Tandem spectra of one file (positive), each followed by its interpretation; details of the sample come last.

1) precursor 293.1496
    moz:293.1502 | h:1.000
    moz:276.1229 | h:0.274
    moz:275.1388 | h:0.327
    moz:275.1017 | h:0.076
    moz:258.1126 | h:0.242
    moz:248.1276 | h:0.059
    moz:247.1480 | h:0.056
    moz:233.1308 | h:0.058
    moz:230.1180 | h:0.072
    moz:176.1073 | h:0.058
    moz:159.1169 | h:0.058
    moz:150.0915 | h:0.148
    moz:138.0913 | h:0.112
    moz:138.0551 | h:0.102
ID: The ion is C15H21N2O4+. (p = 0.98). It comes off at 207 s.
Structure candidates for C15H20N2O4 [M+H]+, most likely first: Bripiodionen, CC(C)C1OC(=C2C(=O)C(CC(N)=O)N=C2O)C=CC1C: 0.11; Epiderstatin, CC1CC(C)C(O)=NC1=CC(=O)CC1CC(=O)N=C(O)C1: 0.11; none of these: 0.78
Assigned peaks: m/z 293.1502 precursor; m/z 276.1229 C15H18NO4+ (NH3 lost); m/z 275.1388 C15H19N2O3+ (H2O lost); m/z 258.1126 C15H16NO3+ (H2O + NH3 lost); m/z 248.1276 C14H18NO3+ (CH3NO lost); m/z 230.1180 C14H16NO2+ (CH5NO2 lost); m/z 176.1073 C11H14NO+; m/z 159.1169 C12H15+; m/z 150.0915 C9H12NO+; m/z 138.0913 C8H12NO+; m/z 138.0551 C7H8NO2+

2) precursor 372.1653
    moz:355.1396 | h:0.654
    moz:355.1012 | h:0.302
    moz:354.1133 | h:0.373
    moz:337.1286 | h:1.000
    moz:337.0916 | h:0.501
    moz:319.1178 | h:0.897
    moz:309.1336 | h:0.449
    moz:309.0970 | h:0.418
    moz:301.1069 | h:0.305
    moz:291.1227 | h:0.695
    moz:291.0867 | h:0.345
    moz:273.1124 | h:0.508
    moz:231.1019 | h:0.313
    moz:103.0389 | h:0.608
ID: Ion C17H26NO8+, likely [M+NH4]+ of C17H22O8; structure open. (p = 0.97). It comes off at 210 s.
Assigned peaks: m/z 355.1396 C17H23O8+ (NH3 lost); m/z 337.1286 C17H21O7+ (H2O + NH3 lost); m/z 319.1178 C17H19O6+ (2 H2O + NH3 lost); m/z 309.1336 C16H21O6+ (CH5NO2 lost); m/z 309.0970 C15H17O7+ (C2H9NO lost); m/z 301.1069 C17H17O5+ (H9NO3 lost); m/z 291.1227 C16H19O5+ (CH7NO3 lost); m/z 291.0867 C15H15O6+ (C2H11NO2 lost); m/z 273.1124 C16H17O4+ (CH9NO4 lost); m/z 231.1019 C14H15O3+; m/z 103.0389 C4H7O3+

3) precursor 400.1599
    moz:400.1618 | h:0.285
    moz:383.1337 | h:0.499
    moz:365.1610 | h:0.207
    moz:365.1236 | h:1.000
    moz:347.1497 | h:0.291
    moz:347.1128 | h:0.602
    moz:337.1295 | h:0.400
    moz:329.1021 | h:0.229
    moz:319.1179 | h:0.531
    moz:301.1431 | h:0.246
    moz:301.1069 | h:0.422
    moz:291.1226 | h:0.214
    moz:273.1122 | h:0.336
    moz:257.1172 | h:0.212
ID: The ion is C18H26NO9+. (p = 1.00). It comes off at 212 s.
Assigned peaks: m/z 400.1618 precursor; m/z 383.1337 C18H23O9+ (NH3 lost); m/z 365.1236 C18H21O8+ (H2O + NH3 lost); m/z 347.1128 C18H19O7+ (2 H2O + NH3 lost); m/z 337.1295 C17H21O7+ (CH5NO2 lost); m/z 329.1021 C18H17O6+ (H9NO3 lost); m/z 319.1179 C17H19O6+ (CH7NO3 lost); m/z 301.1069 C17H17O5+ (CH9NO4 lost); m/z 291.1226 C16H19O5+; m/z 273.1122 C16H17O4+; m/z 257.1172 C16H17O3+

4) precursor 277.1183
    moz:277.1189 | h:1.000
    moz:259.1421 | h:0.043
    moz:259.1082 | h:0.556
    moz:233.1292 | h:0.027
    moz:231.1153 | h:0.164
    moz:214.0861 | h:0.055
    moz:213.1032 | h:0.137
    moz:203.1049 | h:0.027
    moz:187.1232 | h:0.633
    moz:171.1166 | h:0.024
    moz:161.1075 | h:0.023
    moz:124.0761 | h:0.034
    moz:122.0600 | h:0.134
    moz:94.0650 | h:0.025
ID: The ion is C14H17N2O4+. (p = 1.00). It comes off at 208 s.
Assigned peaks: m/z 277.1189 precursor; m/z 259.1082 C14H15N2O3+ (H2O lost); m/z 233.1292 C13H17N2O2+ (CO2 lost); m/z 214.0861 C13H12NO2+ (CH5NO2 lost); m/z 213.1032 C13H13N2O+ (CH2O2 + H2O lost); m/z 187.1232 C12H15N2+ (C2H2O4 lost); m/z 124.0761 C7H10NO+; m/z 122.0600 C7H8NO+

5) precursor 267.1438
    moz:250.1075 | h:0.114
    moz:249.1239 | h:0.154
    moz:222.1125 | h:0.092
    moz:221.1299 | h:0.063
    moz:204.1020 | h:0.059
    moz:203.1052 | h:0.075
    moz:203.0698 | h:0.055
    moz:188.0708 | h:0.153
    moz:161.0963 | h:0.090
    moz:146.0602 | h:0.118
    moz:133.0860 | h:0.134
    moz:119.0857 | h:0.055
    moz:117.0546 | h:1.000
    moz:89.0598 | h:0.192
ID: Ion C11H23O7+, likely [M+H]+ of C11H22O7; structure open. Class: Carboxylic acids and derivatives. (p = 0.99). It comes off at 204 s.
Assigned peaks: m/z 133.0860 C6H13O3+; m/z 119.0857 C9H11+; m/z 117.0546 C5H9O3+; m/z 89.0598 C4H9O2+

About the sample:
Source given for the study: environmental samples
Instrument: Q Exactive
Study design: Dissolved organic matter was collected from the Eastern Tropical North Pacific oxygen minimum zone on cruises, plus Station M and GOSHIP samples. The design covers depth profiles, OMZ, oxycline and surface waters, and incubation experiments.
Sample: setting: AMZ; latitude and longitude as deposited: 18.50 N, 108.50 W; material: dissolved organic matter from seawater (PPL extract); method: C18 reverse phase, Q Exactive, positive ESI; extract: solid phase extraction (PPL), methanol
Title: Lab ETNP 2017 and 2018
